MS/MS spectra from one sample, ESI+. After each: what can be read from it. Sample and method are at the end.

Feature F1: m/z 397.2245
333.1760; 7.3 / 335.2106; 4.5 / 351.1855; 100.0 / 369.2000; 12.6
No confident match or formula. Elutes at 1224 s.

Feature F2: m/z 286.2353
86.0987; 37.2 / 132.1017; 100.0 [C6H14NO2+ loss of C10H18O] / 155.1428; 8.7 [C10H19O+ loss of C6H13NO2] / 198.1194; 12.6 / 217.1465; 5.9 / 219.1697; 14.8
233.2036; 7.0 / 240.2285; 12.8 / 240.2384; 13.3 / 245.0949; 7.8 / 251.1992; 18.5 [C16H27O2+ loss of H2O + NH3] / 268.1718; 14.6
268.2180; 6.7 / 269.2149; 18.1 [C16H29O3+ loss of NH3]
Ion C16H32NO3+, likely [M+H]+ of C16H31NO3; structure open. Likely class: Carboxylic acids and derivatives. Confidence 0.98. Elutes at 1225 s.
Possible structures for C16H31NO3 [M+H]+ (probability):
  2-(decanoylamino)hexanoic acid, CCCCCCCCCC(=O)NC(CCCC)C(=O)O: 35%
  Leu-C10:0, CCCCCCCCCC(=O)NC(CC(C)C)C(=O)O: 7%
  2-(decanoylamino)-3-methylpentanoic acid, CCCCCCCCCC(=O)NC(C(=O)O)C(C)CC (in silico): 4%
  other: 54%

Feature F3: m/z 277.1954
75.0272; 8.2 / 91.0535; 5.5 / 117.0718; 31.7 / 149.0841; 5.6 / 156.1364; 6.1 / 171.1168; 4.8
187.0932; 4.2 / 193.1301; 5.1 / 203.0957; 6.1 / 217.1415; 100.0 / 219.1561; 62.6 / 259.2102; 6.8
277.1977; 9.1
Unknown. Elutes at 1235 s.

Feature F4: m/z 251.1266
121.0277; 8.7 [C7H5O2+ loss of C7H14O2] / 135.1152; 25.9 / 139.0391; 16.7 [C7H7O3+ loss of C7H12O] / 149.0232; 100.0 [C8H5O3+ loss of C6H14O] / 177.0535; 43.1 [C10H9O3+ loss of C4H10O] / 191.1792; 22.8
201.1593; 6.3 / 205.0837; 8.3 / 215.1788; 9.0 / 217.1389; 7.2 / 219.1691; 26.0 / 223.1512; 12.8
233.1315; 8.9 / 233.1898; 9.3
Ion C14H19O4+, likely [M+H]+ of C14H18O4; structure open. Likely class: Benzene and substituted derivatives. Confidence 0.92. Elutes at 1237 s.

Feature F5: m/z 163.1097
61.0287; 0.8 / 85.0317; 0.6 / 89.0612; 4.2 / 102.9558; 1.5 / 105.0691; 2.5 [C8H9+ loss of C3H6O] / 117.0669; 1.4
117.0932; 0.7 / 121.0652; 5.4 [C8H9O+ loss of C3H6] / 123.0804; 5.2 [C8H11O+ loss of C3H4] / 135.0814; 11.5 [C9H11O+ loss of C2H4] / 135.1171; 7.1 [C10H15+ loss of CO] / 145.0672; 3.9
145.1012; 2.8 [C11H13+ loss of H2O] / 163.1111; 100.0 [precursor]
Composition C11H15O+; not identified further. Confidence 1.00. Elutes at 1242 s.

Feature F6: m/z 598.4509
57.0360; 32.9 / 59.0509; 5.4 [C3H7O+] / 99.0797; 28.0 [C6H11O+] / 101.0988; 6.1 / 115.0751; 13.9 [C6H11O2+] / 117.0900; 6.0 [C6H13O2+]
157.1222; 100.0 [C9H17O2+] / 159.1381; 7.7 [C9H19O2+] / 175.1352; 14.1 [C9H19O3+] / 215.1714; 12.2 / 251.1911; 6.4 / 273.2065; 5.9 [C15H29O4+]
309.2297; 7.1 [C15H33O6+] / 581.4092; 7.3
Ion C30H64NO10+, likely [M+NH4]+ of C30H60O10; structure open. Confidence 0.93. Elutes at 1245 s.
Possible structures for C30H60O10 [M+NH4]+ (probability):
  C=CCOCC(C)OCC(C)OCC(C)OCC(C)OCC(C)OCC(C)OCC(C)OCC(C)OCC(C)O (in silico): 8%
  C=CCOC(C)COC(C)COC(C)COC(C)COC(C)COC(C)COC(C)COC(C)COC(C)CO (in silico): 8%
  other: 84%

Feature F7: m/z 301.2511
135.1192; 4.2 / 149.1365; 4.2 / 161.1280; 5.7 / 177.1626; 3.2 [C13H21+ loss of C8H12O] / 187.1507; 6.0 [C14H19+ loss of C7H14O] / 213.1634; 3.5 [C16H21+ loss of C5H12O]
213.2164; 3.9 / 243.2371; 3.9 / 255.0697; 4.1 / 255.2129; 5.6 [C19H27+ loss of C2H6O] / 283.2098; 3.5 / 283.2433; 68.5 [C21H31+ loss of H2O]
285.0534; 6.1 / 301.2541; 100.0 [precursor]
Composition C21H33O+; not identified further. Confidence 0.97. Elutes at 1250 s.
Possible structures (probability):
  3alpha-hydroxy-5alpha-pregnan-20-one, CC(=O)C1CCC2C3CCC4CC(O)CCC4(C)C3CCC12C as [M+H-H2O]+: 24%
  5alpha-Pregn-2-en-20-one, CC(=O)C1CCC2C3CCC4CC=CCC4(C)C3CCC12C as [M+H]+: 22%
  CC1(C)CCCC2(C)C1=CCC1C3CCC(=O)C3(C)CCC12 as [M+H]+: 7%
  other: 47%

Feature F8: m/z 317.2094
211.1508; 5.5 [C16H19+ loss of C4H10O3] / 241.2013; 4.3 / 253.1955; 100.0 [C19H25+ loss of CH2O2 + H2O] / 271.2060; 56.4 [C19H27O+ loss of CH2O2] / 299.2045; 13.0 [C20H27O2+ loss of H2O] / 317.2081; 18.3
Composition C20H29O3+; not identified further. Confidence 0.99. Elutes at 1252 s.

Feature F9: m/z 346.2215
55.0191; 5.5 [C3H3O+] / 69.0726; 4.8 / 113.0599; 98.5 [C6H9O2+] / 141.0910; 100.0 [C8H13O2+] / 199.1362; 5.7 / 257.1852; 4.3
329.1948; 4.9 [C17H29O6+ loss of NH3]
Ion C17H32NO6+, likely [M+NH4]+ of C17H28O6; structure open. Confidence 0.98. Elutes at 1258 s.

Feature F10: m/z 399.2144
119.0863; 100.0 [C9H11+] / 135.0808; 20.6 [C9H11O+] / 251.1395; 5.2 / 307.1315; 8.6 / 337.1001; 4.5 / 353.1846; 4.6
381.2634; 12.0 / 399.2089; 6.5
Composition C24H31O5+; not identified further. This ion alone may not settle the call. Confidence 0.92. Elutes at 1270 s.

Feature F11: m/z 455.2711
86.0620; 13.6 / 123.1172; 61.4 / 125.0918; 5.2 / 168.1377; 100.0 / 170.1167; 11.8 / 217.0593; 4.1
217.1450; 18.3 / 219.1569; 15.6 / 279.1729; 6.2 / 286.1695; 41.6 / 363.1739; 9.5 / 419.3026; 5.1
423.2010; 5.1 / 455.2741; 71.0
No annotation. Elutes at 1276 s.

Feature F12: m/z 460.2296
119.0856; 100.0 [C9H11+] / 135.0822; 4.7 [C9H11O+] / 307.1258; 6.3 [C22H15N2+ loss of C2H16N3NaO3] / 309.1273; 4.4 / 443.2027; 58.9 [C24H28N4NaO3+ loss of NH3] / 443.2309; 13.3
Formula only (level 4): C24H31N5O3, [M+Na]+. Elutes at 1280 s.

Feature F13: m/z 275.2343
119.0890; 8.4 / 135.1109; 8.9 / 147.1163; 14.9 [C11H15+ loss of C8H16O] / 161.1370; 14.0 / 163.1471; 9.3 [C12H19+ loss of C7H12O] / 187.1474; 8.7 [C14H19+ loss of C5H12O]
188.0050; 7.9 / 201.1593; 10.5 / 229.0144; 8.1 / 234.0208; 12.9 / 239.1770; 10.4 / 247.1991; 9.7
257.1564; 12.0 / 257.2256; 100.0 [C19H29+ loss of H2O]
Composition C19H31O+; not identified further. Confidence 0.94. Elutes at 1285 s.
Possible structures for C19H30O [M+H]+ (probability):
  (5alpha)-androstan-17-one, CC12CCC3C(CCC4CCCCC43C)C1CCC2=O: 6%
  CC12CCCC1C1CCC3C(=O)CCCC3(C)C1CC2: 5%
  other: 89%

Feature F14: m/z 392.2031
99.0438; 25.3 [C5H7O2+] / 121.0663; 14.7 [C8H9O+] / 149.0667; 5.1 / 165.0910; 28.7 [C10H13O2+] / 175.0739; 14.2 / 237.1122; 100.0 [C13H17O4+ loss of C8H13NO2]
281.1453; 12.8 / 286.1697; 10.9 / 359.0576; 5.3 / 375.1754; 23.2 / 375.1990; 8.2
Ion C21H30NO6+, likely [M+NH4]+ of C21H26O6; structure open. Confidence 0.96. Elutes at 1289 s.
Possible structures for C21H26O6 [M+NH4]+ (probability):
  O=C(CCOCCOc1ccccc1)OCCOCCOc1ccccc1 (in silico): 15%
  other: 85%

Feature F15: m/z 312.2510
121.0636; 6.2 [C8H9O+ loss of C10H25NO2] / 165.0922; 11.2 [C10H13O2+ loss of C8H21NO] / 183.1016; 100.0 [C10H15O3+ loss of C8H19N] / 224.0792; 5.5 / 237.1603; 5.7 / 256.1605; 41.9
267.1497; 7.5 / 267.1959; 12.0 [C16H27O3+ loss of C2H7N] / 271.2737; 4.5 / 276.2294; 4.6 / 277.2077; 7.6 / 277.2239; 22.2
294.2198; 4.7 / 295.1768; 20.5
Composition C18H34NO3+; not identified further. Confidence 0.94. Elutes at 1290 s.

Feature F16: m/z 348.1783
99.0451; 82.4 [C5H7O2+] / 121.0649; 10.2 [C8H9O+] / 149.0609; 5.6 [C9H9O2+ loss of C10H17NO3] / 193.0875; 49.1 [C11H13O3+ loss of C8H13NO2] / 237.1140; 100.0 [C13H17O4+ loss of C6H9NO] / 331.1523; 88.0 [C19H23O5+ loss of NH3]
Ion C19H26NO5+, likely [M+NH4]+ of C19H22O5; structure open. Confidence 0.98. Elutes at 1291 s.
Possible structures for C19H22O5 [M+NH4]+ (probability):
  O=C(CCOCCOc1ccccc1)OCCOc1ccccc1 (in silico): 19%
  other: 81%

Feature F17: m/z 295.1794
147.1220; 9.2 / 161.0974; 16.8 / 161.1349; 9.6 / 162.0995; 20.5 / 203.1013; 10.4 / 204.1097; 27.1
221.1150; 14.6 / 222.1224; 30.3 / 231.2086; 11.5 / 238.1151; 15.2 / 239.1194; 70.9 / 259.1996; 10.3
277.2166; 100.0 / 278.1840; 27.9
No annotation. Elutes at 1307 s.

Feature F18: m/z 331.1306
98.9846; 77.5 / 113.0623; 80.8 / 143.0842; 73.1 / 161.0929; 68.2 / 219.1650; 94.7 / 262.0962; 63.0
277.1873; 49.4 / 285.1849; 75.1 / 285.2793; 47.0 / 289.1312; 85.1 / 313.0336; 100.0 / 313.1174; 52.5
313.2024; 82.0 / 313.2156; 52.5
No confident match or formula. Elutes at 1309 s.

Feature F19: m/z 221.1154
161.0957; 100.0 [C11H13O+ loss of C2H4O2] / 175.1130; 4.1 [C12H15O+ loss of CH2O2] / 203.1070; 17.7 [C13H15O2+ loss of H2O] / 221.1181; 16.1 [precursor]
Composition C13H17O3+; not identified further. Confidence 1.00. Elutes at 1309 s.

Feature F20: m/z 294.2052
161.0965; 100.0 [C11H13O+ loss of C6H15NO2] / 164.0767; 6.0 / 175.1155; 13.5 / 181.0449; 6.3 / 182.0712; 6.8 / 203.1064; 85.8
210.1226; 5.8 / 221.1183; 69.2 [C13H17O3+ loss of C4H11N] / 235.1721; 9.2 [C15H23O2+ loss of C2H5NO] / 237.1134; 19.6 / 238.1149; 70.4 / 238.1423; 33.9 [C13H20NO3+ loss of C4H8]
276.1577; 7.8 / 277.1815; 71.2 [C17H25O3+ loss of NH3]
Composition C17H28NO3+; not identified further. Confidence 1.00. Elutes at 1310 s.

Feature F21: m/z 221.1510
161.0966; 100.0 [C11H13O+ loss of C3H8O] / 165.0913; 4.6 [C10H13O2+ loss of C4H8] / 175.1120; 6.2 [C12H15O+ loss of C2H6O] / 193.1589; 5.1 [C13H21O+ loss of CO] / 203.1082; 15.3 / 219.1357; 5.2
221.1534; 19.1 [precursor]
Composition C14H21O2+; not identified further. Confidence 1.00. Elutes at 1314 s.

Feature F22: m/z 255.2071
131.0855; 5.8 [C10H11+ loss of C9H16] / 159.1162; 4.9 [C12H15+ loss of C7H12] / 173.1322; 100.0 [C13H17+ loss of C6H10] / 185.1339; 14.5 [C14H17+ loss of C5H10] / 237.1976; 4.8 / 237.2263; 7.4
Composition C19H27+; not identified further. Confidence 1.00. Elutes at 1321 s.
Possible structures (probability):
  C=C1CCCC2(C)c3ccc(C(C)C)cc3CCC12 as [M+H]+: 30%
  18-Norabieta-8,11,13-trien-4-ol, CC(C)c1ccc2c(c1)CCC1C(C)(O)CCCC21C as [M+H-H2O]+: 28%
  C=C1CCC(C)C2c3ccc(C(C)C)cc3CCC12 as [M+H]+: 6%
  CC1=CCC2(C)c3ccc(C(C)C)cc3CCC2C1 as [M+H]+: 5%
  other: 31%

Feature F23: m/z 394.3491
89.0616; 4.1 / 99.1195; 6.8 / 133.0873; 12.0 / 177.1124; 8.4 / 195.1230; 45.5 [C8H19O5+ loss of C13H29N] / 306.0881; 9.0
377.3292; 100.0 [C21H45O5+ loss of NH3]
Ion C21H48NO5+, likely [M+NH4]+ of C21H44O5; structure open. Likely class: Organooxygen compounds. Confidence 0.91. Elutes at 1329 s.
Possible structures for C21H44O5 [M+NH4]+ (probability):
  2-[2-[2-(2-tridecoxyethoxy)ethoxy]ethoxy]ethanol, CCCCCCCCCCCCCOCCOCCOCCOCCO: 21%
  2-[2-[2-[2-(11-methyldodecoxy)ethoxy]ethoxy]ethoxy]ethanol, CC(C)CCCCCCCCCCOCCOCCOCCOCCO: 3%
  other: 76%

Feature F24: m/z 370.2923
121.0616; 7.1 / 133.0868; 24.4 / 147.0754; 8.3 / 165.0880; 18.1 / 165.1000; 6.4 / 209.1172; 10.5
227.1298; 100.0 [C12H19O4+ loss of C9H21N] / 353.2619; 5.7
Ion C21H40NO4+, likely [M+NH4]+ of C21H36O4; structure open. Likely class: Phenol ethers. Confidence 0.94. Elutes at 1346 s.
Possible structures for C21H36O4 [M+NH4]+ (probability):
  CCCCCCC(C)(C)c1ccc(OCCOCCOCCO)cc1: 29%
  other: 71%

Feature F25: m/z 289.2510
191.1784; 100.0 [C14H23+ loss of C6H10O] / 271.2353; 12.2 / 289.2541; 30.2 [precursor]
Composition C20H33O+; not identified further. Confidence 1.00. Elutes at 1358 s.

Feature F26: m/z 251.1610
120.0603; 11.0 / 121.0286; 27.7 [C7H5O2+ loss of C8H18O] / 139.0390; 100.0 [C7H7O3+ loss of C8H16] / 149.0238; 40.8 / 177.0586; 9.2 / 177.0862; 8.3
178.0972; 6.0 / 195.1011; 5.8 [C11H15O3+ loss of C4H8] / 209.1155; 8.0 / 233.1283; 13.7 / 233.1418; 11.6 / 233.1873; 13.2
233.2234; 6.3 / 251.1625; 72.1 [precursor]
Ion C15H23O3+, likely [M+H]+ of C15H22O3; structure open. Likely class: Benzene and substituted derivatives. Confidence 0.96. Elutes at 1360 s.
Possible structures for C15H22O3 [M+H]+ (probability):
  2-Ethylhexyl salicylate, CCCCC(CC)COC(=O)c1ccccc1O: 30%
  Octylparaben, CCCCCCCCOC(=O)c1ccc(O)cc1: 25%
  2-Ethylhexylparaben, CCCCC(CC)COC(=O)c1ccc(O)cc1: 7%
  6-methylheptyl 4-hydroxybenzoate, CC(C)CCCCCOC(=O)c1ccc(O)cc1: 3%
  other: 35%

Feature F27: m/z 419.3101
57.0724; 8.5 / 71.0871; 21.0 [C5H11+] / 107.0895; 5.0 / 127.1485; 12.7 [C9H19+] / 149.0252; 100.0 [C8H5O3+] / 167.0267; 10.4
184.1760; 6.5 / 293.1213; 8.2 / 331.2304; 8.8 [C21H31O3+ loss of C5H12O] / 373.2238; 6.2 / 378.2024; 18.7 / 401.1699; 12.9
Composition C26H43O4+; not identified further. Likely class: Benzene and substituted derivatives. Confidence 0.94. Elutes at 1363 s.
Possible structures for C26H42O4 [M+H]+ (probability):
  Diisononyl phthalate, CC(C)CCCCCCOC(=O)c1ccccc1C(=O)OCCCCCCC(C)C: 27%
  Octyl decyl phthalate, CCCCCCCCCCOC(=O)c1ccccc1C(=O)OCCCCCCCC: 6%
  bis(2,6-dimethylheptyl) benzene-1,2-dicarboxylate, CC(C)CCCC(C)COC(=O)c1ccccc1C(=O)OCC(C)CCCC(C)C: 6%
  other: 61%

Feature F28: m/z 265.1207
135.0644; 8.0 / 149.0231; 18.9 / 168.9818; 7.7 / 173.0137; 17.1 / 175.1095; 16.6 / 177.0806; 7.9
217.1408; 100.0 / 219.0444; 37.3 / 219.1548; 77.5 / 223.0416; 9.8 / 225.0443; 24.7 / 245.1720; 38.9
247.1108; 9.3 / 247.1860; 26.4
Unassigned. Elutes at 1398 s.

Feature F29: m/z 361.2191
129.0201; 35.2 [C5H5O4+] / 139.0068; 6.7 / 185.0814; 100.0 [C9H13O4+ loss of C9H20O3] / 213.0757; 4.2 / 259.1585; 21.5 / 301.0918; 4.1
Putatively Tributyl citrate (C18H32O7, [M+H]+): CCCCOC(=O)CC(O)(CC(=O)OCCCC)C(=O)OCCCC. Compound class: Organic acids and derivatives / Carboxylic acids and derivatives. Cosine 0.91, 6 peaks. Elutes at 1400 s.

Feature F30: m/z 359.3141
95.0866; 4.8 [C7H11+] / 109.1034; 6.7 / 267.2682; 20.5 [C18H35O+ loss of C3H8O3] / 285.2783; 10.5 [C18H37O2+ loss of C3H6O2] / 341.3063; 100.0 [C21H41O3+ loss of H2O]
Level 3: C21H42O4 | [M+H]+ | MG 18:0 or isomer. Compound class: monoacylglycerol. Elutes at 1473 s.

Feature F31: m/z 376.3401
109.1016; 4.1 [C8H13+] / 123.1165; 4.8 [C9H15+] / 267.2663; 23.0 / 323.0203; 4.5 / 341.3054; 100.0 [C21H41O3+ loss of H2O + NH3] / 359.3194; 10.5 [C21H43O4+ loss of NH3]
Ion C21H46NO4+, likely [M+NH4]+ of C21H42O4; structure open. Likely class: Glycerolipids. Confidence 0.98. Elutes at 1473 s.

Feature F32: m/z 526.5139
270.2805; 14.7 [C17H36NO+] / 283.2628; 12.1 [C18H35O2+] / 288.2870; 0.7 / 327.2068; 0.9 / 526.5183; 100.0 [precursor]
Ion C33H68NO3+, likely [M+H]+ of C33H67NO3; structure open. Likely class: Fatty Acyls. Confidence 0.91. Elutes at 1500 s.

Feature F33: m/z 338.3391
83.0862; 1.2 / 97.1026; 1.5 [C7H13+] / 135.1170; 2.2 [C10H15+] / 149.1333; 2.4 [C11H17+ loss of C11H27NO] / 163.1496; 1.4 [C12H19+ loss of C10H25NO] / 198.1863; 1.2 [C12H24NO+ loss of C10H20]
226.2160; 1.3 [C14H28NO+ loss of C8H16] / 240.2316; 1.8 [C15H30NO+ loss of C7H14] / 254.2494; 1.4 [C16H32NO+ loss of C6H12] / 268.2693; 1.2 / 282.2792; 1.6 [C18H36NO+ loss of C4H8] / 303.3056; 16.1 [C22H39+ loss of H2O + NH3]
321.3160; 27.9 [C22H41O+ loss of NH3] / 338.3437; 100.0 [precursor]
Tentative: FA 22:1 amide (C22H43NO, [M+H]+). Compound class: fatty acid amide. Elutes at 1545 s.

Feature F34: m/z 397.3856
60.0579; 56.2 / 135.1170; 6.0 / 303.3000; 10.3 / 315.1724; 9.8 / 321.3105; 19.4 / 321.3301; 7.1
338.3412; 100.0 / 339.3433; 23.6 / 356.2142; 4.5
Unassigned. Elutes at 1546 s.

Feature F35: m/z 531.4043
57.0712; 7.1 / 71.0868; 12.7 [C5H11+] / 73.0288; 11.1 [C3H5O2+] / 85.1019; 16.7 [C6H13+] / 97.1019; 8.9 [C7H13+] / 99.1167; 10.0 [C7H15+]
105.0013; 88.4 [C3H5O2S+] / 113.1344; 8.2 [C8H17+] / 123.0135; 16.7 / 169.1926; 10.9 / 273.1844; 32.1 [C18H25O2+] / 291.1810; 6.8
291.2049; 25.1 / 345.2108; 100.0 [C18H33O4S+ loss of C12H26O]
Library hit: CCCCCCCCCCCCOC(=O)CCSCCC(=O)OCCCCCCC(O)CCCCC; C30H58O5S; [M+H]+. Chain isomers are possible. Belongs to Carboxylic acids and derivatives. Elutes at 1660 s.

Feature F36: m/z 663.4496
439.2076; 15.3 [C26H32O4P+] / 495.2687; 100.0 [C30H40O4P+ loss of C12H24] / 551.3323; 95.6 [C34H48O4P+ loss of C8H16] / 607.3934; 56.1 [C38H56O4P+ loss of C4H8] / 663.4532; 11.8 [precursor]
Tris(2,4-di-tert-butylphenyl)phosphate, C42H63O4P, [M+H]+, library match (level 2). SMILES CC(C)(C)c1ccc(OP(=O)(Oc2ccc(C(C)(C)C)cc2C(C)(C)C)Oc2ccc(C(C)(C)C)cc2C(C)(C)C)c(C(C)(C)C)c1. Class: Organic acids and derivatives > Organic phosphoric acids and derivatives. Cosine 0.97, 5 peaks. Elutes at 1747 s.

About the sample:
MS platform: TripleTOF 5600
Run type: medium control
Method: TripleTOF 5600+ positive, Phenyl-Hexyl nanoLC
Material: culture medium
Treatment: 1 M NaCl (optimal)
Study: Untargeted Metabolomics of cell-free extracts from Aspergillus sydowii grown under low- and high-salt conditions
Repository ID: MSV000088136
